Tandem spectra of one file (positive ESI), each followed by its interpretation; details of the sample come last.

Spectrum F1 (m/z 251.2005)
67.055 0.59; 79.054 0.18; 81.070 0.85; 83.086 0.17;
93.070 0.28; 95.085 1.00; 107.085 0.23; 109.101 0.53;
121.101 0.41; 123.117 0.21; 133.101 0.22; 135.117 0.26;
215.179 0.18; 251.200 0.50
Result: The ion is C16H27O2+. Likely class: Fatty Acyls. Observed at 4.4 min.
Peaks: 251.200 C16H27O2+ precursor | 215.179 C16H23+ loss of 2 H2O | 109.101 C8H13+ loss of C8H14O2 | 107.085 C8H11+ loss of C8H16O2 | 95.085 C7H11+ loss of C9H16O2 | 93.070 C7H9+ loss of C9H18O2 | 83.086 C6H11+ loss of C10H16O2 | 81.070 C6H9+ loss of C10H18O2 | 79.054 C6H7+ loss of C10H20O2 | 67.055 C5H7+ loss of C11H20O2

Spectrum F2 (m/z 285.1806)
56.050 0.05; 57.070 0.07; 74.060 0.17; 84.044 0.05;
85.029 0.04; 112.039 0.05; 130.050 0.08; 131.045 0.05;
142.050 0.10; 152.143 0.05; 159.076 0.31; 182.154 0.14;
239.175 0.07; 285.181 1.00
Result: The ion is C14H25N2O4+. Likely class: Carboxylic acids and derivatives. Observed at 4.5 min.
Peaks: 285.181 C14H25N2O4+ precursor | 239.175 C13H23N2O2+ loss of CH2O2 | 182.154 C11H20NO+ loss of C3H5NO3 | 159.076 C6H11N2O3+ loss of C8H14O | 152.143 C10H18N+ loss of C4H7NO4 | 142.050 C6H8NO3+ loss of C8H17NO | 131.045 C4H7N2O3+ loss of C10H18O | 130.050 C5H8NO3+ loss of C9H17NO | 112.039 C5H6NO2+ loss of C9H19NO2 | 85.029 C4H5O2+ | 84.044 C4H6NO+ | 74.060 C3H8NO+ | 57.070 C4H9+ | 56.050 C3H6N+

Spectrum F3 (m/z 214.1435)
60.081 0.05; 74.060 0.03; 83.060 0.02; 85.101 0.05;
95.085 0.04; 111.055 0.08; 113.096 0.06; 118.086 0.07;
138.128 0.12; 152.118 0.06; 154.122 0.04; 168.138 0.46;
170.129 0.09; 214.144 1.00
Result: The ion is C11H20NO3+. Likely class: Carboxylic acids and derivatives. Observed at 4.3 min.
Peaks: 214.144 C11H20NO3+ precursor | 168.138 C10H18NO+ loss of CH2O2 | 154.122 C9H16NO+ loss of C2H4O2 | 138.128 C9H16N+ loss of C2H4O3 | 118.086 C5H12NO2+ loss of C6H8O | 113.096 C7H13O+ loss of C4H7NO2 | 95.085 C7H11+ loss of C4H9NO3 | 85.101 C6H13+ loss of C5H7NO3 | 74.060 C3H8NO+ loss of C8H12O2 | 60.081 C3H10N+ loss of C8H10O3

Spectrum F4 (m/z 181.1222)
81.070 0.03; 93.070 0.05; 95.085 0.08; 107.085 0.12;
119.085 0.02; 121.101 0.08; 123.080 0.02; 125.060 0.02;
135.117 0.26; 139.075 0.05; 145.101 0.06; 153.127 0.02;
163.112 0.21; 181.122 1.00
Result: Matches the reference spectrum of Dihydroactinidiolide. Formula C11H16O2, ion [M+H]+, structure CC1(C)CCCC2(C)OC(=O)C=C12. Belongs to Organoheterocyclic compounds > Benzofurans. Observed at 4.4 min.
Peaks: 181.122 C11H17O2+ precursor | 163.112 C11H15O+ loss of H2O | 153.127 C10H17O+ loss of CO | 145.101 C11H13+ loss of 2 H2O | 139.075 C8H11O2+ loss of C3H6 | 125.060 C7H9O2+ loss of C4H8 | 123.080 C8H11O+ loss of C3H6O | 119.085 C9H11+ loss of C2H6O2 | 107.085 C8H11+ loss of C3H6O2 | 95.085 C7H11+ loss of C4H6O2 | 93.070 C7H9+ loss of C4H8O2 | 81.070 C6H9+ loss of C5H8O2

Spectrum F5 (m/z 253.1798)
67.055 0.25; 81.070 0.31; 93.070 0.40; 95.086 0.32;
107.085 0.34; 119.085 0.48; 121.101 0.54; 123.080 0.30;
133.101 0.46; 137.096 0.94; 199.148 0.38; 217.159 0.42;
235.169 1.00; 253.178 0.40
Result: C15H25O3+; most likely C15H24O3 as [M+H]+. No structure assigned. Observed at 4.2 min.
Peaks: 253.178 C15H25O3+ precursor | 235.169 C15H23O2+ loss of H2O | 217.159 C15H21O+ loss of 2 H2O | 199.148 C15H19+ loss of 3 H2O | 137.096 C9H13O+ loss of C6H12O2 | 123.080 C8H11O+ loss of C7H14O2 | 119.085 C9H11+ loss of C6H14O3 | 107.085 C8H11+ loss of C7H14O3 | 95.086 C7H11+ loss of C8H14O3 | 93.070 C7H9+ loss of C8H16O3 | 81.070 C6H9+ loss of C9H16O3 | 67.055 C5H7+ loss of C10H18O3
Candidates for C15H24O3 [M+H]+, with the chance of each: 3-Methyl-5-propyl-2-furanheptanoic acid, CCCc1cc(C)c(CCCCCCC(=O)O)o1: 0.16 | something else: 0.84

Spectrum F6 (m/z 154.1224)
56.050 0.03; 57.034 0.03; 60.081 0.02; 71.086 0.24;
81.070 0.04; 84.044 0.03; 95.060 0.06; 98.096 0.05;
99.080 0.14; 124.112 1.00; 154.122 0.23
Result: Ion formula probably C9H16NO+. Observed at 4.6 min.
Peaks: 154.122 C9H16NO+ precursor | 124.112 C8H14N+ loss of CH2O | 99.080 C6H11O+ loss of C3H5N | 98.096 C6H12N+ loss of C3H4O | 81.070 C6H9+ loss of C3H7NO | 71.086 C5H11+ loss of C4H5NO

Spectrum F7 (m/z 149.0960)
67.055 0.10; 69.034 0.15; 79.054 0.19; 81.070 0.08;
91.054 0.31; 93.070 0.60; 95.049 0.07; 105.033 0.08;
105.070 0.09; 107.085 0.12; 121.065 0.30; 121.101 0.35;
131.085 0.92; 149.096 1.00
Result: The ion is C10H13O+. Observed at 4.4 min.
Peaks: 149.096 C10H13O+ precursor | 131.085 C10H11+ loss of H2O | 121.065 C8H9O+ loss of C2H4 | 107.085 C8H11+ loss of C2H2O | 105.070 C8H9+ loss of C2H4O | 105.033 C7H5O+ loss of C3H8 | 95.049 C6H7O+ loss of C4H6 | 93.070 C7H9+ loss of C3H4O | 91.054 C7H7+ loss of C3H6O | 81.070 C6H9+ loss of C4H4O | 79.054 C6H7+ loss of C4H6O | 69.034 C4H5O+ loss of C6H8 | 67.055 C5H7+ loss of C5H6O

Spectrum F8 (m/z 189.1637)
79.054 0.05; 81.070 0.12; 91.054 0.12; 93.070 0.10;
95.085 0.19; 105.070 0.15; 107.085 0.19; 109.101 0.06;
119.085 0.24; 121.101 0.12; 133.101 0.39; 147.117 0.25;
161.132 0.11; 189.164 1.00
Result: The ion is C14H21+. Observed at 4.1 min.
Peaks: 189.164 C14H21+ precursor | 161.132 C12H17+ loss of C2H4 | 147.117 C11H15+ loss of C3H6 | 119.085 C9H11+ loss of C5H10 | 109.101 C8H13+ loss of C6H8 | 107.085 C8H11+ loss of C6H10 | 105.070 C8H9+ loss of C6H12 | 95.085 C7H11+ loss of C7H10 | 93.070 C7H9+ loss of C7H12 | 91.054 C7H7+ loss of C7H14 | 81.070 C6H9+ loss of C8H12 | 79.054 C6H7+ loss of C8H14

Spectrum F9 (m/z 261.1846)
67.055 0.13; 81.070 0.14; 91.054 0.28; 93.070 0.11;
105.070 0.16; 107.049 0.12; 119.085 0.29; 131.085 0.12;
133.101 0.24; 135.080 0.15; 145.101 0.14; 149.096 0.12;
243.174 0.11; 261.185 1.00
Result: The ion is C17H25O2+. Observed at 4.5 min.
Peaks: 261.185 C17H25O2+ precursor | 243.174 C17H23O+ loss of H2O | 149.096 C10H13O+ loss of C7H12O | 145.101 C11H13+ loss of C6H12O2 | 135.080 C9H11O+ loss of C8H14O | 131.085 C10H11+ loss of C7H14O2 | 119.085 C9H11+ loss of C8H14O2 | 107.049 C7H7O+ loss of C10H18O | 105.070 C8H9+ loss of C9H16O2 | 93.070 C7H9+ loss of C10H16O2 | 91.054 C7H7+ loss of C10H18O2 | 81.070 C6H9+ loss of C11H16O2 | 67.055 C5H7+ loss of C12H18O2

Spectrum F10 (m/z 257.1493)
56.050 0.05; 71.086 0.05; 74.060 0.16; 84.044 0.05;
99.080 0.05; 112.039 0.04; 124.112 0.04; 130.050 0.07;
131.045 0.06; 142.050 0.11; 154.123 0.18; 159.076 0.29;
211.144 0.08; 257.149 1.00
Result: The ion is C12H21N2O4+. Likely class: Carboxylic acids and derivatives. Observed at 4.5 min.
Peaks: 257.149 C12H21N2O4+ precursor | 211.144 C11H19N2O2+ loss of CH2O2 | 159.076 C6H11N2O3+ loss of C6H10O | 154.123 C9H16NO+ loss of C3H5NO3 | 142.050 C6H8NO3+ loss of C6H13NO | 131.045 C4H7N2O3+ loss of C8H14O | 130.050 C5H8NO3+ loss of C7H13NO | 124.112 C8H14N+ loss of C4H7NO4 | 112.039 C5H6NO2+ loss of C7H15NO2 | 99.080 C6H11O+ loss of C6H10N2O3 | 84.044 C4H6NO+ loss of C8H15NO3 | 74.060 C3H8NO+ loss of C9H13NO3 | 71.086 C5H11+ loss of C7H10N2O4 | 56.050 C3H6N+

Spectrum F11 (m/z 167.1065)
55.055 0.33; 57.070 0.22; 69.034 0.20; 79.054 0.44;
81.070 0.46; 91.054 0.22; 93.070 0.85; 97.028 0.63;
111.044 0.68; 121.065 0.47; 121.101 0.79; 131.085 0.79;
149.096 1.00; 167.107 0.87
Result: The ion is C10H15O2+. Observed at 4.4 min.
Peaks: 167.107 C10H15O2+ precursor | 149.096 C10H13O+ loss of H2O | 131.085 C10H11+ loss of 2 H2O | 121.065 C8H9O+ loss of C2H6O | 111.044 C6H7O2+ loss of C4H8 | 97.028 C5H5O2+ loss of C5H10 | 93.070 C7H9+ loss of C3H6O2 | 91.054 C7H7+ loss of C3H8O2 | 81.070 C6H9+ loss of C4H6O2 | 79.054 C6H7+ loss of C4H8O2 | 69.034 C4H5O+ loss of C6H10O | 57.070 C4H9+ loss of C6H6O2 | 55.055 C4H7+ loss of C6H8O2

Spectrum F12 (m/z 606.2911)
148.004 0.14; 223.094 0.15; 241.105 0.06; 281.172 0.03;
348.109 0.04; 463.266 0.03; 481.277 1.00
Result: Unassigned. Observed at 4.5 min.

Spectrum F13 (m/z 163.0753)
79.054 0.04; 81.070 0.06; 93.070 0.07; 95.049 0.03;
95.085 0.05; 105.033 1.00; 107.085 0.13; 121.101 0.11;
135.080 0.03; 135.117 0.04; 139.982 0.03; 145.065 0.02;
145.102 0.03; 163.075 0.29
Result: The ion is C10H11O2+. Observed at 4.2 min.
Peaks: 163.075 C10H11O2+ precursor | 107.085 C8H11+ loss of C2O2 | 105.033 C7H5O+ loss of C3H6O | 93.070 C7H9+ loss of C3H2O2 | 81.070 C6H9+ loss of C4H2O2

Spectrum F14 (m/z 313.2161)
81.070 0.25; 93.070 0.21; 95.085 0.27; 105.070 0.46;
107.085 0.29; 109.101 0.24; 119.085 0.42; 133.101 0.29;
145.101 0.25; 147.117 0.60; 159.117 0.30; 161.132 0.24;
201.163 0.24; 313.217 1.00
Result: The ion is C21H29O2+. Observed at 4.3 min.
Peaks: 313.217 C21H29O2+ precursor | 201.163 C15H21+ loss of C6H8O2 | 161.132 C12H17+ loss of C9H12O2 | 159.117 C12H15+ loss of C9H14O2 | 147.117 C11H15+ loss of C10H14O2 | 145.101 C11H13+ loss of C10H16O2 | 119.085 C9H11+ loss of C12H18O2 | 109.101 C8H13+ | 107.085 C8H11+ | 105.070 C8H9+ | 95.085 C7H11+ | 93.070 C7H9+ | 81.070 C6H9+

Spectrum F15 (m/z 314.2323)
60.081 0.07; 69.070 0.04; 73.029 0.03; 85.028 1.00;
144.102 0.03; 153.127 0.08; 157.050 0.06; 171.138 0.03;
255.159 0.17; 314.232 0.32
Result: CAR 10:1, C17H32NO4, [M]+ (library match). Compound class: acylcarnitine. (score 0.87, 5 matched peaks). Observed at 4.6 min.
Peaks: 314.232 C17H32NO4+ precursor | 255.159 C14H23O4+ loss of C3H9N | 153.127 C10H17O+ loss of C7H15NO3 | 85.028 C4H5O2+ | 60.081 C3H10N+

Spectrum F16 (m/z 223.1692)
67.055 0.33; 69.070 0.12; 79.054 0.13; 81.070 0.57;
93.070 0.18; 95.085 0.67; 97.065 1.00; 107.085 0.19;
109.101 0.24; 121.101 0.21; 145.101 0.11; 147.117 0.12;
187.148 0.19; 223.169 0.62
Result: The ion is C14H23O2+. Observed at 4.3 min.
Peaks: 223.169 C14H23O2+ precursor | 187.148 C14H19+ loss of 2 H2O | 147.117 C11H15+ loss of C3H8O2 | 145.101 C11H13+ loss of C3H10O2 | 109.101 C8H13+ loss of C6H10O2 | 107.085 C8H11+ loss of C6H12O2 | 97.065 C6H9O+ loss of C8H14O | 95.085 C7H11+ loss of C7H12O2 | 93.070 C7H9+ loss of C7H14O2 | 81.070 C6H9+ loss of C8H14O2 | 79.054 C6H7+ loss of C8H16O2 | 69.070 C5H9+ loss of C9H14O2 | 67.055 C5H7+ loss of C9H16O2

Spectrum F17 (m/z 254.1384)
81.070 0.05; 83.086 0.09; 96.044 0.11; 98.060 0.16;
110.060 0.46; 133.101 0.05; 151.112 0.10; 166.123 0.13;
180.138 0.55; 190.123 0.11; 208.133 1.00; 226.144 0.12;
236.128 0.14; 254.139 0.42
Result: The ion is C13H20NO4+. Observed at 4.1 min.
Peaks: 254.139 C13H20NO4+ precursor | 236.128 C13H18NO3+ loss of H2O | 226.144 C12H20NO3+ loss of CO | 208.133 C12H18NO2+ loss of CH2O2 | 190.123 C12H16NO+ loss of CH2O2 + H2O | 180.138 C11H18NO+ loss of C2H2O3 | 166.123 C10H16NO+ loss of C3H4O3 | 151.112 C10H15O+ loss of C3H5NO3 | 110.060 C6H8NO+ loss of C7H12O3 | 98.060 C5H8NO+ loss of C8H12O3 | 96.044 C5H6NO+ loss of C8H14O3 | 83.086 C6H11+ loss of C7H9NO4 | 81.070 C6H9+ loss of C7H11NO4

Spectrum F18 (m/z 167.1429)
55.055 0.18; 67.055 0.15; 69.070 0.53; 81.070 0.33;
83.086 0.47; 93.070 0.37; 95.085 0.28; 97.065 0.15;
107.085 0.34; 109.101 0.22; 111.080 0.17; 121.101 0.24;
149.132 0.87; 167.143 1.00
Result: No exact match. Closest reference: 12-Hydroxy lauric acid, O=C(O)CCCCCCCCCCCO ([M+H-2H2O]+ 181.1587), shifted by -14.0157 (-CH2). That gives C11H19O+. Observed at 4.3 min.
Peaks: 167.143 C11H19O+ precursor | 149.132 C11H17+ loss of H2O | 111.080 C7H11O+ loss of C4H8 | 109.101 C8H13+ loss of C3H6O | 107.085 C8H11+ loss of C3H8O | 97.065 C6H9O+ loss of C5H10 | 95.085 C7H11+ loss of C4H8O | 93.070 C7H9+ loss of C4H10O | 83.086 C6H11+ loss of C5H8O | 81.070 C6H9+ loss of C5H10O | 69.070 C5H9+ loss of C6H10O | 67.055 C5H7+ loss of C6H12O | 55.055 C4H7+ loss of C7H12O

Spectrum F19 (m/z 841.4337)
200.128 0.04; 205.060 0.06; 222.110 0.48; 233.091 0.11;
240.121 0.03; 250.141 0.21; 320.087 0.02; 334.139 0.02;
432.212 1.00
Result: No annotation. Observed at 4.6 min.

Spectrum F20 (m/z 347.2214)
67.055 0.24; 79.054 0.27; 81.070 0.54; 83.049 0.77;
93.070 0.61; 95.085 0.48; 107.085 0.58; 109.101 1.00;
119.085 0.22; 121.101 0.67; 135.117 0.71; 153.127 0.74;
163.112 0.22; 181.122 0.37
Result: C21H31O4+; most likely C21H30O4 as [M+H]+. No structure assigned. Observed at 4.5 min.
Peaks: 181.122 C11H17O2+ loss of C10H14O2 | 163.112 C11H15O+ loss of C10H16O3 | 153.127 C10H17O+ loss of C11H14O3 | 119.085 C9H11+ | 109.101 C8H13+ | 107.085 C8H11+ | 95.085 C7H11+ | 93.070 C7H9+ | 83.049 C5H7O+ | 81.070 C6H9+ | 79.054 C6H7+ | 67.055 C5H7+

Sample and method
Source given for the study: environmental samples
Instrument: Q Exactive
Sample: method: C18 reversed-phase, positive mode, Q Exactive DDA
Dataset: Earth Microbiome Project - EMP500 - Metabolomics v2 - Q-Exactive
